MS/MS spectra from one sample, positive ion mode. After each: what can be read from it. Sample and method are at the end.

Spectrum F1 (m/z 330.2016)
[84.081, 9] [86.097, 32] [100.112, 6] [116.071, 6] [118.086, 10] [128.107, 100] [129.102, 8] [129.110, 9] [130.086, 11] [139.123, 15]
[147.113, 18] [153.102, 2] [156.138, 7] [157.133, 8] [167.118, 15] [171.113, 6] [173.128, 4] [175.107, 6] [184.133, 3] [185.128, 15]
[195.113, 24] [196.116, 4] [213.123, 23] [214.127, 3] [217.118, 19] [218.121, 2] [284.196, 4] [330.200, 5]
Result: Ion formula probably C15H28N3O5+. tR 1.7 min.
Assigned peaks: 330.200 = precursor | 284.196 = C14H26N3O3+ | 217.118 = C9H17N2O4+ | 213.123 = C10H17N2O3+ | 195.113 = C10H15N2O2+ | 185.128 = C9H17N2O2+ | 175.107 = C7H15N2O3+ | 171.113 = C8H15N2O2+ | 167.118 = C9H15N2O+ | 157.133 = C8H17N2O+ | 156.138 = C9H18NO+ | 147.113 = C6H15N2O2+ | 139.123 = C8H15N2+ | 130.086 = C6H12NO2+ | 129.102 = C6H13N2O+ | 128.107 = C7H14NO+ | 118.086 = C5H12NO2+ | 116.071 = C5H10NO2+ | 100.112 = C6H14N+ | 86.097 = C5H12N+ | 84.081 = C5H10N+

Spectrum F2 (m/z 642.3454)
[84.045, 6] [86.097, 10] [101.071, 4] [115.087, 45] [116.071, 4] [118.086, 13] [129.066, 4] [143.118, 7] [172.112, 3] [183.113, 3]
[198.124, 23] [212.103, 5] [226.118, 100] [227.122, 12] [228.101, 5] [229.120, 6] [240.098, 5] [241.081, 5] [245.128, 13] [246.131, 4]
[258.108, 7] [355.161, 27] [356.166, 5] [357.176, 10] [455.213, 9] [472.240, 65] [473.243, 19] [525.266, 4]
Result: Ion C28H48N7O10+, likely [M+H]+ of C28H47N7O10; structure open. Likely class: Polypeptides. tR 1.7 min.
Assigned peaks: 525.266 = C23H37N6O8+ | 472.240 = C20H34N5O8+ | 455.213 = C20H31N4O8+ | 258.108 = C10H16N3O5+ | 245.128 = C14H17N2O2+ | 241.081 = C10H13N2O5+ | 240.098 = C10H14N3O4+ | 229.120 = C11H13N6+ | 228.101 = C14H14NO2+ | 226.118 = C10H16N3O3+ | 212.103 = C9H14N3O3+ | 198.124 = C9H16N3O2+ | 143.118 = C7H15N2O+ | 129.066 = C5H9N2O2+ | 118.086 = C5H12NO2+ | 116.071 = C5H10NO2+ | 115.087 = C5H11N2O+ | 101.071 = C4H9N2O+ | 86.097 = C5H12N+ | 84.045 = C4H6NO+
Structure candidates for C28H47N7O10 [M+H]+, most likely first: CCC(C)C(NC(=O)CN)C(=O)N1CCCC1C(=O)NC(CCC(N)=O)C(=O)NC(CCC(=O)O)C(=O)NC(C(=O)O)C(C)C (in silico): 10% | other: 90%

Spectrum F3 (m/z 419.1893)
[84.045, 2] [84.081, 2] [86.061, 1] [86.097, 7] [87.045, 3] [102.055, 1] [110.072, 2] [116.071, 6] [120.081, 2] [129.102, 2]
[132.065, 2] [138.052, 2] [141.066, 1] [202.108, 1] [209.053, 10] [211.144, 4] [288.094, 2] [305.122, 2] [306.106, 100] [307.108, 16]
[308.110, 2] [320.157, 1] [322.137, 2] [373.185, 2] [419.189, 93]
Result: Ion C18H28N4NaO6+, likely [M+Na]+ of C18H28N4O6; structure open. tR 1.7 min.
Assigned peaks: 419.189 = precursor | 306.106 = C12H17N3NaO5+ | 211.144 = C11H19N2O2+ | 209.053 = C7H10N2NaO4+ | 116.071 = C5H10NO2+ | 86.097 = C5H12N+
Structure candidates for C18H28N4O6 [M+Na]+, most likely first: CCC(C)C(NC(=O)C1CCCN1C(=O)CNC(=O)C1CCC(=O)N1)C(=O)O (in silico): 10% | CC(C)CC(NC(=O)C1CCCN1C(=O)CNC(=O)C1CCC(=O)N1)C(=O)O (in silico): 4% | other: 86%

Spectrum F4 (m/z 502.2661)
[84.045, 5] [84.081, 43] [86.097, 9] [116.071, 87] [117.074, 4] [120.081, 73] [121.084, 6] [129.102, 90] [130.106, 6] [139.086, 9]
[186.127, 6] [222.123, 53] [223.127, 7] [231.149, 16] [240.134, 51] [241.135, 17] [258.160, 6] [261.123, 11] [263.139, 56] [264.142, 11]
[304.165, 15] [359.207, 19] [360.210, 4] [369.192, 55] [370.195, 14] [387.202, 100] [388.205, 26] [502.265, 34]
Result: Ion C25H36N5O6+, likely [M+H]+ of C25H35N5O6; structure open. tR 1.7 min.
Assigned peaks: 502.265 = precursor | 387.202 = C20H27N4O4+ | 369.192 = C20H25N4O3+ | 359.207 = C19H27N4O3+ | 304.165 = C16H22N3O3+ | 263.139 = C14H19N2O3+ | 261.123 = C14H17N2O3+ | 258.160 = C15H20N3O+ | 240.134 = C11H18N3O3+ | 231.149 = C14H19N2O+ | 222.123 = C11H16N3O2+ | 186.127 = C13H16N+ | 139.086 = C7H11N2O+ | 129.102 = C6H13N2O+ | 120.081 = C8H10N+ | 116.071 = C5H10NO2+ | 86.097 = C5H12N+ | 84.081 = C5H10N+ | 84.045 = C4H6NO+
Structure candidates for C25H35N5O6 [M+H]+, most likely first: NCCCCC(NC(=O)C1CCC(=O)N1)C(=O)NC(Cc1ccccc1)C(=O)N1CCCC1C(=O)O (in silico): 20% | other: 80%

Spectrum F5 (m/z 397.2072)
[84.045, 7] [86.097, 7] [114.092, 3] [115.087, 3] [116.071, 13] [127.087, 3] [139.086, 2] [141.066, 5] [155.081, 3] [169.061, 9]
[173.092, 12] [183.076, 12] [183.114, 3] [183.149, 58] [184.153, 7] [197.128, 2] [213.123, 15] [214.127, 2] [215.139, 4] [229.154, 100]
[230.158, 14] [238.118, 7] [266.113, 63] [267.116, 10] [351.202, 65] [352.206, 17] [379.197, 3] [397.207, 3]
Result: Ion C18H29N4O6+, likely [M+H]+ of C18H28N4O6; structure open. Likely class: Polypeptides. tR 1.7 min.
Assigned peaks: 397.207 = precursor | 351.202 = C17H27N4O4+ | 266.113 = C12H16N3O4+ | 238.118 = C11H16N3O3+ | 229.154 = C11H21N2O3+ | 215.139 = C10H19N2O3+ | 213.123 = C10H17N2O3+ | 183.149 = C10H19N2O+ | 183.076 = C8H11N2O3+ | 173.092 = C7H13N2O3+ | 169.061 = C7H9N2O3+ | 141.066 = C6H9N2O2+ | 116.071 = C5H10NO2+ | 86.097 = C5H12N+ | 84.045 = C4H6NO+
Structure candidates for C18H28N4O6 [M+H]+, most likely first: CCC(C)C(NC(=O)C1CCCN1C(=O)CNC(=O)C1CCC(=O)N1)C(=O)O (in silico): 18% | CC(C)CC(NC(=O)C1CCCN1C(=O)CNC(=O)C1CCC(=O)N1)C(=O)O (in silico): 5% | other: 77%

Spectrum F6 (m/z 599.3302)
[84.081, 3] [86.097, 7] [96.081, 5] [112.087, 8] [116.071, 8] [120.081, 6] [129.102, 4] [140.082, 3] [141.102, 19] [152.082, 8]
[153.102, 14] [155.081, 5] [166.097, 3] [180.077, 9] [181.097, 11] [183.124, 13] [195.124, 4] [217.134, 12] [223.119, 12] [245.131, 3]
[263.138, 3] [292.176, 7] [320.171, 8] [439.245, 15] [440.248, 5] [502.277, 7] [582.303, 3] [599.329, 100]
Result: Ion C29H43N8O6+, likely [M+H]+ of C29H42N8O6; structure open. tR 1.7 min.
Assigned peaks: 599.329 = precursor | 582.303 = C29H40N7O6+ | 502.277 = C24H36N7O5+ | 439.245 = C23H31N6O3+ | 320.171 = C15H22N5O3+ | 263.138 = C14H19N2O3+ | 223.119 = C10H15N4O2+ | 217.134 = C13H17N2O+ | 195.124 = C9H15N4O+ | 183.124 = C8H15N4O+ | 181.097 = C9H13N2O2+ | 180.077 = C8H10N3O2+ | 166.097 = C8H12N3O+ | 155.081 = C7H11N2O2+ | 153.102 = C8H13N2O+ | 152.082 = C7H10N3O+ | 141.102 = C7H13N2O+ | 140.082 = C6H10N3O+ | 129.102 = C6H13N2O+ | 120.081 = C8H10N+ | 116.071 = C5H10NO2+ | 112.087 = C5H10N3+ | 96.081 = C6H10N+ | 86.097 = C5H12N+ | 84.081 = C5H10N+

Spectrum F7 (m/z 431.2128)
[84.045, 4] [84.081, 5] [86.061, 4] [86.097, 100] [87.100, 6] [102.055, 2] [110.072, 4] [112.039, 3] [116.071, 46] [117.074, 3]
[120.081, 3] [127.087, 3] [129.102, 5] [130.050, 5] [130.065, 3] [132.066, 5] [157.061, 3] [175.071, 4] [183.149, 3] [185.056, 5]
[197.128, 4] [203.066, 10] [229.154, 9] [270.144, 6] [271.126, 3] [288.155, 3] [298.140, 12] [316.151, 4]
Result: Ion C18H31N4O8+, likely [M+H]+ of C18H30N4O8; structure open. tR 1.5 min.
Assigned peaks: 316.151 = C13H22N3O6+ | 298.140 = C13H20N3O5+ | 270.144 = C12H20N3O4+ | 229.154 = C11H21N2O3+ | 203.066 = C7H11N2O5+ | 185.056 = C7H9N2O4+ | 175.071 = C6H11N2O4+ | 132.066 = C5H10NO3+ | 130.050 = C5H8NO3+ | 129.102 = C6H13N2O+ | 116.071 = C5H10NO2+ | 86.097 = C5H12N+ | 84.081 = C5H10N+ | 84.045 = C4H6NO+
Structure candidates for C18H30N4O8 [M+H]+, most likely first: CC(C)CC(NC(=O)C(CO)NC(=O)C(N)CC(=O)O)C(=O)N1CCCC1C(=O)O (in silico): 5% | CCC(C)C(NC(=O)C(CO)NC(=O)C(N)CC(=O)O)C(=O)N1CCCC1C(=O)O (in silico): 5% | CC(C)CC(NC(=O)C(CC(=O)O)NC(=O)C(N)CO)C(=O)N1CCCC1C(=O)O (in silico): 4% | other: 86%

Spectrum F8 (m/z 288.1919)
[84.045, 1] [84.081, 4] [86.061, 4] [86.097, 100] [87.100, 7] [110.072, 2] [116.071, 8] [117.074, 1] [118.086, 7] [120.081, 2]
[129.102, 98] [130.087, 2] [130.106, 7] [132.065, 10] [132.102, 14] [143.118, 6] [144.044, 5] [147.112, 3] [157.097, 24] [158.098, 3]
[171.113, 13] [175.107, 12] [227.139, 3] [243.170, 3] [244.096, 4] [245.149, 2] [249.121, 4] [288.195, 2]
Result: Ion C13H26N3O4+, likely [M+H]+ of C13H25N3O4; structure open. tR 1.6 min.
Assigned peaks: 288.195 = precursor | 175.107 = C7H15N2O3+ | 171.113 = C8H15N2O2+ | 157.097 = C7H13N2O2+ | 144.044 = C9H6NO+ | 143.118 = C7H15N2O+ | 132.102 = C6H14NO2+ | 132.065 = C5H10NO3+ | 129.102 = C6H13N2O+ | 118.086 = C5H12NO2+ | 116.071 = C5H10NO2+ | 86.097 = C5H12N+
Structure candidates for C13H25N3O4 [M+H]+, most likely first: Gly-Val-Leu, CC(C)CC(NC(=O)C(NC(=O)CN)C(C)C)C(=O)O: 10% | Gly-Leu-Val, CC(C)CC(NC(=O)CN)C(=O)NC(C(=O)O)C(C)C: 8% | Leu-Gly-Val, CC(C)CC(N)C(=O)NCC(=O)NC(C(=O)O)C(C)C: 7% | Gly-Ile-Val, CCC(C)C(NC(=O)CN)C(=O)NC(C(=O)O)C(C)C: 6% | Gly-Val-Ile, CCC(C)C(NC(=O)C(NC(=O)CN)C(C)C)C(=O)O: 5% | other: 64%

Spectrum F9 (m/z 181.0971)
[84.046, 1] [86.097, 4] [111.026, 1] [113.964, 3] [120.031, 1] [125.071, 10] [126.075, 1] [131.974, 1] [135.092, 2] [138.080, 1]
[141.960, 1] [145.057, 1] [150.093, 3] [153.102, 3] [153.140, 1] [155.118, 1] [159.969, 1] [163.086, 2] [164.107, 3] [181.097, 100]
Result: Ion formula C9H13N2O2+; adduct and structure open. May be an in-source fragment. tR 1.6 min.
Assigned peaks: 181.097 = precursor | 163.086 = C9H11N2O+ | 153.102 = C8H13N2O+ | 135.092 = C8H11N2+ | 125.071 = C6H9N2O+

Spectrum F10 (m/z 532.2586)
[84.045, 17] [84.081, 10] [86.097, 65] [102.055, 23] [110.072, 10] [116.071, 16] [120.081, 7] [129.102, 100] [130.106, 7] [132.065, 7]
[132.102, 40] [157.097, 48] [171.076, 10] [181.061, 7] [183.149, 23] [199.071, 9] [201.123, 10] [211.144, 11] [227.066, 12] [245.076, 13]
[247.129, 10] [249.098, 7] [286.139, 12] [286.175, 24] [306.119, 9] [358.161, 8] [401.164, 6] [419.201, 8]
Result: Ion C22H38N5O10+, likely [M+H]+ of C22H37N5O10; structure open. Likely class: Carboxylic acids and derivatives. tR 1.7 min.
Assigned peaks: 358.161 = C15H24N3O7+ | 306.119 = C12H20NO8+ | 286.175 = C13H24N3O4+ | 286.139 = C12H20N3O5+ | 247.129 = C10H19N2O5+ | 245.076 = C9H13N2O6+ | 227.066 = C9H11N2O5+ | 211.144 = C11H19N2O2+ | 201.123 = C9H17N2O3+ | 199.071 = C8H11N2O4+ | 183.149 = C10H19N2O+ | 181.061 = C8H9N2O3+ | 171.076 = C7H11N2O3+ | 157.097 = C7H13N2O2+ | 132.102 = C6H14NO2+ | 132.065 = C5H10NO3+ | 129.102 = C6H13N2O+ | 120.081 = C8H10N+ | 116.071 = C5H10NO2+ | 110.072 = C5H8N3+ | 102.055 = C4H8NO2+ | 86.097 = C5H12N+ | 84.081 = C5H10N+ | 84.045 = C4H6NO+
Structure candidates for C22H37N5O10 [M+H]+, most likely first: CC(C)CC(NC(=O)C(CC(=O)O)NC(=O)C(CCC(=O)O)NC(=O)C(NC(=O)CN)C(C)C)C(=O)O (in silico): 17% | other: 83%

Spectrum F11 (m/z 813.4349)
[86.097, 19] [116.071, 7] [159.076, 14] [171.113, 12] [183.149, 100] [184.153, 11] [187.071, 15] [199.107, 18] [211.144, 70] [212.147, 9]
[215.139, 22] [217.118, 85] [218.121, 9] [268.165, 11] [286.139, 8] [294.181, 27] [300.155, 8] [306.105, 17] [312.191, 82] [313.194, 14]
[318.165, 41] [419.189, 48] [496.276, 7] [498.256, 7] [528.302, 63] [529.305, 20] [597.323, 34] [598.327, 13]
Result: Ion C36H61N8O13+, likely [M+H]+ of C36H60N8O13; structure open. tR 1.7 min.
Assigned peaks: 419.189 = C15H27N6O8+ | 318.165 = C13H24N3O6+ | 312.191 = C15H26N3O4+ | 300.155 = C13H22N3O5+ | 294.181 = C15H24N3O3+ | 286.139 = C12H20N3O5+ | 268.165 = C13H22N3O3+ | 217.118 = C9H17N2O4+ | 215.139 = C10H19N2O3+ | 211.144 = C11H19N2O2+ | 199.107 = C9H15N2O3+ | 187.071 = C7H11N2O4+ | 183.149 = C10H19N2O+ | 171.113 = C8H15N2O2+ | 159.076 = C6H11N2O3+ | 116.071 = C5H10NO2+ | 86.097 = C5H12N+

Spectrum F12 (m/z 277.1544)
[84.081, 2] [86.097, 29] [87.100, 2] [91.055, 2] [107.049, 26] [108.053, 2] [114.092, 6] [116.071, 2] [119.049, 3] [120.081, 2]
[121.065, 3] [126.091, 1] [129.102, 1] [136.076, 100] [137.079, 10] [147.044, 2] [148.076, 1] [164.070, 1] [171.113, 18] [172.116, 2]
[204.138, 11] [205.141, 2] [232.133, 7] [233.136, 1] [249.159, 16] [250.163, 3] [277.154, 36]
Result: Cyclo(Tyr-Leu), C15H20N2O3, [M+H]+, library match (level 2). SMILES O=C1NC(Cc2ccc(O)cc2)C(=O)NC1CC(C)C A positional isomer or stereoisomer could give the same spectrum. Belongs to Carboxylic acids and derivatives. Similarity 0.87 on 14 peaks. tR 1.7 min.
Assigned peaks: 277.154 = precursor | 249.159 = C14H21N2O2+ | 232.133 = C14H18NO2+ | 204.138 = C13H18NO+ | 171.113 = C8H15N2O2+ | 164.070 = C9H10NO2+ | 148.076 = C9H10NO+ | 147.044 = C9H7O2+ | 136.076 = C8H10NO+ | 126.091 = C7H12NO+ | 121.065 = C8H9O+ | 119.049 = C8H7O+ | 114.092 = C6H12NO+ | 107.049 = C7H7O+ | 91.055 = C7H7+ | 86.097 = C5H12N+ | 84.081 = C5H10N+

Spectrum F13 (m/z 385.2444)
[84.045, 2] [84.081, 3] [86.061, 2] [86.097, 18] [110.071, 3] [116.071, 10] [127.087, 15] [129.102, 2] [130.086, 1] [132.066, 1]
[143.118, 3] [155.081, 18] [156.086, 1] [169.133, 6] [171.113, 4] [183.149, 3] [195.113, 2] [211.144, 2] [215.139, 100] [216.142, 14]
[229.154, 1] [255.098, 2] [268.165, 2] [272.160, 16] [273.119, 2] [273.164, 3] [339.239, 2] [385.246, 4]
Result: Ion C18H33N4O5+, likely [M+H]+ of C18H32N4O5; structure open. Likely class: Polypeptides. tR 1.6 min.
Assigned peaks: 385.246 = precursor | 272.160 = C12H22N3O4+ | 215.139 = C10H19N2O3+ | 171.113 = C8H15N2O2+ | 169.133 = C9H17N2O+ | 155.081 = C7H11N2O2+ | 127.087 = C6H11N2O+ | 116.071 = C5H10NO2+ | 86.097 = C5H12N+
Structure candidates for C18H32N4O5 [M+H]+, most likely first: CCC(C)C(N)C(=O)NCC(=O)N1CCCC1C(=O)NC(C(=O)O)C(C)C (in silico): 11% | CC(C)CC(N)C(=O)NCC(=O)N1CCCC1C(=O)NC(C(=O)O)C(C)C (in silico): 11% | other: 78%

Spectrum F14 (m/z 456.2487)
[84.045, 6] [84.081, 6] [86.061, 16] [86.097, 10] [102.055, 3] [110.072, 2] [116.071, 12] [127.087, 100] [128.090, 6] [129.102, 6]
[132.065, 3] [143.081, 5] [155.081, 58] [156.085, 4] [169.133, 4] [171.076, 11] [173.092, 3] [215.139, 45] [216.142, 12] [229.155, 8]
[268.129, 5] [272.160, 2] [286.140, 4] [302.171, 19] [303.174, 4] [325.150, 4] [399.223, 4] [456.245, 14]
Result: Level 4: C25H34N3O5+. tR 1.6 min.
Assigned peaks: 456.245 = precursor | 302.171 = C13H24N3O5+ | 268.129 = C12H18N3O4+ | 229.155 = C11H21N2O3+ | 215.139 = C10H19N2O3+ | 171.076 = C7H11N2O3+ | 155.081 = C7H11N2O2+ | 143.081 = C6H11N2O2+ | 129.102 = C6H13N2O+ | 127.087 = C6H11N2O+ | 116.071 = C5H10NO2+ | 86.097 = C5H12N+ | 86.061 = C4H8NO+ | 84.081 = C5H10N+ | 84.045 = C4H6NO+

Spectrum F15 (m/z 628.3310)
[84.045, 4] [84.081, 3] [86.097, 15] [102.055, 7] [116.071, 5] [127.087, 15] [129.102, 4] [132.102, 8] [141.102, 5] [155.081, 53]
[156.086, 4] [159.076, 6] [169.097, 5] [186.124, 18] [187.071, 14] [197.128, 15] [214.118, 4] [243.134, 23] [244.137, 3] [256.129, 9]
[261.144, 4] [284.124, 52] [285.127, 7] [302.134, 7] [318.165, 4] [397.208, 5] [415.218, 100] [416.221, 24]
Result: Ion C27H46N7O10+, likely [M+H]+ of C27H45N7O10; structure open. tR 1.7 min.
Assigned peaks: 415.218 = C18H31N4O7+ | 318.165 = C13H24N3O6+ | 302.134 = C12H20N3O6+ | 284.124 = C12H18N3O5+ | 261.144 = C11H21N2O5+ | 256.129 = C11H18N3O4+ | 243.134 = C11H19N2O4+ | 197.128 = C10H17N2O2+ | 187.071 = C7H11N2O4+ | 186.124 = C8H16N3O2+ | 169.097 = C8H13N2O2+ | 159.076 = C6H11N2O3+ | 155.081 = C7H11N2O2+ | 141.102 = C7H13N2O+ | 132.102 = C6H14NO2+ | 129.102 = C6H13N2O+ | 127.087 = C6H11N2O+ | 116.071 = C5H10NO2+ | 102.055 = C4H8NO2+ | 86.097 = C5H12N+ | 84.045 = C4H6NO+
Structure candidates for C27H45N7O10 [M+H]+, most likely first: CCC(C)C(NC(=O)C(CCC(=O)O)NC(=O)CNC(=O)C1CCCN1C(=O)C(NC(=O)C(N)CC(N)=O)C(C)C)C(=O)O (in silico): 8% | CC(C)CC(NC(=O)C(CCC(=O)O)NC(=O)CNC(=O)C1CCCN1C(=O)C(NC(=O)C(N)CC(N)=O)C(C)C)C(=O)O (in silico): 3% | other: 89%

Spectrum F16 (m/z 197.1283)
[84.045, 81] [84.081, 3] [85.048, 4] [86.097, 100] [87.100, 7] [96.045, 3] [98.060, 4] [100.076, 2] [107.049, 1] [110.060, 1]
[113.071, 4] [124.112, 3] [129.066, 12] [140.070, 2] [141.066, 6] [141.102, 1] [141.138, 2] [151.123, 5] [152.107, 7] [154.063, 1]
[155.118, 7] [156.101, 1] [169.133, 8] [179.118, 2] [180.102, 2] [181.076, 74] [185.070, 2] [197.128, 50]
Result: Ion formula C10H17N2O2+; adduct and structure open. Likely class: Carboxylic acids and derivatives. May be an in-source fragment. tR 1.7 min.
Assigned peaks: 197.128 = precursor | 169.133 = C9H17N2O+ | 155.118 = C8H15N2O+ | 152.107 = C9H14NO+ | 151.123 = C9H15N2+ | 141.066 = C6H9N2O2+ | 129.066 = C5H9N2O2+ | 113.071 = C5H9N2O+ | 98.060 = C5H8NO+ | 86.097 = C5H12N+ | 84.045 = C4H6NO+

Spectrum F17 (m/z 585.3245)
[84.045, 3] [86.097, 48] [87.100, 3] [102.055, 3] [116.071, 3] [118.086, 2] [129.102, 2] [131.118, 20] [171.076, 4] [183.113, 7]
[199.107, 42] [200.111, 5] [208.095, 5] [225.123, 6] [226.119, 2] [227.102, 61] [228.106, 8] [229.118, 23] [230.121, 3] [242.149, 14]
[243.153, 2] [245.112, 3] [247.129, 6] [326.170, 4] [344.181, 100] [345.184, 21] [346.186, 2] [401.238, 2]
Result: Ion C26H45N6O9+, likely [M+H]+ of C26H44N6O9; structure open. Likely class: Carboxylic acids and derivatives. tR 1.7 min.
Assigned peaks: 344.181 = C15H26N3O6+ | 242.149 = C11H20N3O3+ | 229.118 = C10H17N2O4+ | 227.102 = C10H15N2O4+ | 225.123 = C11H17N2O3+ | 199.107 = C9H15N2O3+ | 183.113 = C9H15N2O2+ | 171.076 = C7H11N2O3+ | 131.118 = C6H15N2O+ | 86.097 = C5H12N+
Structure candidates for C26H44N6O9 [M+H]+, most likely first: CC(C)CC(N)C(=O)NC(CCC(N)=O)C(=O)N1CCCC1C(=O)NC(CCC(=O)O)C(=O)NC(C(=O)O)C(C)C (in silico): 11% | CCC(C)C(N)C(=O)NC(CCC(N)=O)C(=O)N1CCCC1C(=O)NC(CCC(=O)O)C(=O)NC(C(=O)O)C(C)C (in silico): 7% | other: 82%

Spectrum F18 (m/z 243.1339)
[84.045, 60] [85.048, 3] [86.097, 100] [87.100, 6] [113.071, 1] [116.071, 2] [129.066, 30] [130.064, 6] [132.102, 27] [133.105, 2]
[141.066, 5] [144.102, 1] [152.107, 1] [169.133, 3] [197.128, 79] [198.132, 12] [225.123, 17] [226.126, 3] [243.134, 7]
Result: Level 3: related to the [M+H]+ ion of Pyroglutamylvaline, CC(C)C(NC(=O)C1CCC(=O)N1)C(=O)O, with +CH2 (+14.0157 Da). Ion C11H19N2O4+, neutral C11H18N2O4. Reads as one more CH2 (methylated form or homolog). The formula is firmer than the structure. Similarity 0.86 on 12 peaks. tR 1.6 min.
Assigned peaks: 243.134 = precursor | 225.123 = C11H17N2O3+ | 197.128 = C10H17N2O2+ | 169.133 = C9H17N2O+ | 152.107 = C9H14NO+ | 132.102 = C6H14NO2+ | 129.066 = C5H9N2O2+ | 116.071 = C5H10NO2+ | 86.097 = C5H12N+ | 84.045 = C4H6NO+

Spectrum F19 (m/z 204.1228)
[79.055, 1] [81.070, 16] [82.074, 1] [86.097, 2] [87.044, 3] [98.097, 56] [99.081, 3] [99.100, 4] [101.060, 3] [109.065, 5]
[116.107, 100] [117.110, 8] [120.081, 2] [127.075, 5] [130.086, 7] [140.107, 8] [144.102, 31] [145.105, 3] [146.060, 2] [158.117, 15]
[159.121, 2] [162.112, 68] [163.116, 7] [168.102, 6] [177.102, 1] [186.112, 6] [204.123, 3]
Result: Ion formula C9H18NO4+; adduct and structure open. Likely class: Carboxylic acids and derivatives. tR 1.6 min.
Assigned peaks: 204.123 = precursor | 186.112 = C9H16NO3+ | 168.102 = C9H14NO2+ | 162.112 = C7H16NO3+ | 158.117 = C8H16NO2+ | 144.102 = C7H14NO2+ | 140.107 = C8H14NO+ | 130.086 = C6H12NO2+ | 127.075 = C7H11O2+ | 116.107 = C6H14NO+ | 109.065 = C7H9O+ | 98.097 = C6H12N+ | 81.070 = C6H9+

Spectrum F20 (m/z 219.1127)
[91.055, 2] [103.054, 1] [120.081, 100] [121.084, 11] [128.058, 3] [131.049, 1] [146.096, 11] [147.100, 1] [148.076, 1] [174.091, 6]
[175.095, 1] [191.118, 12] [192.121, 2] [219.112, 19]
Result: Ion formula C12H15N2O2+; adduct and structure open. Likely class: Carboxylic acids and derivatives. tR 1.7 min.
Assigned peaks: 219.112 = precursor | 191.118 = C11H15N2O+ | 174.091 = C11H12NO+ | 146.096 = C10H12N+ | 120.081 = C8H10N+
Structure candidates for C12H14N2O2 [M+H]+, most likely first: Cyclo(L-Phe-Ala), CC1NC(=O)C(Cc2ccccc2)NC1=O: 46% | other: 54%

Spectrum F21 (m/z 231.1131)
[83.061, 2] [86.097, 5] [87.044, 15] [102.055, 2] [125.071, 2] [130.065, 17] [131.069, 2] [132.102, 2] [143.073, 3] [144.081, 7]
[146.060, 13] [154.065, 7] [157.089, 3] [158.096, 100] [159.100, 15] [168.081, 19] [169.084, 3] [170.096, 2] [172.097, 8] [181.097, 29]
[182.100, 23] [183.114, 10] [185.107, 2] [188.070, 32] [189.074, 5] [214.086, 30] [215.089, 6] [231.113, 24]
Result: Tentative: Tetrahydroharman-3-carboxylic acid (C13H14N2O2, [M+H]+), CC1NC(C(=O)O)Cc2c1[nH]c1ccccc21, or a close isomer. (Harmala alkaloids). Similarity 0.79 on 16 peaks. tR 1.6 min.
Assigned peaks: 231.113 = precursor | 214.086 = C13H12NO2+ | 188.070 = C11H10NO2+ | 185.107 = C12H13N2+ | 170.096 = C12H12N+ | 168.081 = C12H10N+ | 158.096 = C11H12N+ | 154.065 = C11H8N+ | 146.060 = C9H8NO+ | 144.081 = C10H10N+ | 130.065 = C9H8N+ | 102.055 = C4H8NO2+

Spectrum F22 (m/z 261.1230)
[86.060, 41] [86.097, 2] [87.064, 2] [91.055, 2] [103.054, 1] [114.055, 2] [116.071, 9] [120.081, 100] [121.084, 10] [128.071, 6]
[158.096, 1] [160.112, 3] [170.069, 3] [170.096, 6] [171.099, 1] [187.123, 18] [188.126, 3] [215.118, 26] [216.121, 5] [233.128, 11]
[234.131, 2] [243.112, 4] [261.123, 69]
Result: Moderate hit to cyclo(-L-Phe-D-6-Hyp), O=C1C(Cc2ccccc2)NC(=O)C2(O)CCCN12; C14H16N2O3 as [M+H]+. The formula is firmer than the structure. Belongs to Organic acids and derivatives > Carboxylic acids and derivatives. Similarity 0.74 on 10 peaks. tR 1.6 min.
Assigned peaks: 261.123 = precursor | 215.118 = C13H15N2O+ | 187.123 = C12H15N2+ | 170.096 = C12H12N+ | 160.112 = C11H14N+ | 120.081 = C8H10N+ | 114.055 = C5H8NO2+ | 103.054 = C8H7+ | 91.055 = C7H7+ | 86.060 = C4H8NO+

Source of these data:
Sample origin: Rothia sp.
Instrument: Q-Exactive
Preparation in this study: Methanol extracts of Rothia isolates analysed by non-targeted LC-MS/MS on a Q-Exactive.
Extract: methanol
Strain: isolate 32
Dataset: Rothia Isolates
Keywords: Metabolic profile, Rothia, Valinomycin, non-targeted LC-MS/MS
Repository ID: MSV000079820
